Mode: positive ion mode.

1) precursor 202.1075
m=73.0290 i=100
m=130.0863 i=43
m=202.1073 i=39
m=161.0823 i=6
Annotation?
The ion is C9H16NO4+. Estimated probability 0.99. It comes off at 714 s.
Peak assignments: 73.0290 C3H5O2+; 130.0863 C6H12NO2+ loss of C3H4O2; 202.1073 precursor

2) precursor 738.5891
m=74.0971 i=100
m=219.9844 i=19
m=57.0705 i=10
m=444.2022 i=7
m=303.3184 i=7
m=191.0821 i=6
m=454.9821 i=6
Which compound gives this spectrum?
Unknown. It comes off at 714 s.

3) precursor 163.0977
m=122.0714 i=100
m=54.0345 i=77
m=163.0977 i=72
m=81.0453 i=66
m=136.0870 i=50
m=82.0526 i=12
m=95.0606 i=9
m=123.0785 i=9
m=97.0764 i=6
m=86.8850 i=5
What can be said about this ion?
The ion is C8H11N4+. Estimated probability 1.00. It comes off at 717 s.
Peak assignments: 54.0345 C3H4N+; 81.0453 C4H5N2+ loss of C4H6N2; 95.0606 C5H7N2+ loss of C3H4N2; 97.0764 C5H9N2+ loss of C3H2N2; 122.0714 C6H8N3+ loss of C2H3N; 136.0870 C7H10N3+ loss of HCN; 163.0977 precursor

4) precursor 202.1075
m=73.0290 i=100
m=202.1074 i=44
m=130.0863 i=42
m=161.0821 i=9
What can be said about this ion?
The ion is C9H16NO4+. Likely class: Carboxylic acids and derivatives. Estimated probability 0.99. It comes off at 719 s.
Peak assignments: 73.0290 C3H5O2+; 130.0863 C6H12NO2+ loss of C3H4O2; 202.1074 precursor

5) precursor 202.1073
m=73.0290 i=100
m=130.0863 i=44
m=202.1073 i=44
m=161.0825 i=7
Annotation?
The ion is C9H16NO4+. Estimated probability 0.99. It comes off at 730 s.
Peak assignments: 73.0290 C3H5O2+; 130.0863 C6H12NO2+ loss of C3H4O2; 202.1073 precursor

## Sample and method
Source given for the study: environmental samples
Instrument: Q Exactive HF
Preparation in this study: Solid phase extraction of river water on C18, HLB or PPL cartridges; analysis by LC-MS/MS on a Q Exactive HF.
Extract: C18 solid phase extraction
Material: river water dissolved organic matter
Dataset: Optimization of Solid Phase Extraction for non-targeted LC-MS/MS analysis of river dissolved organic matter
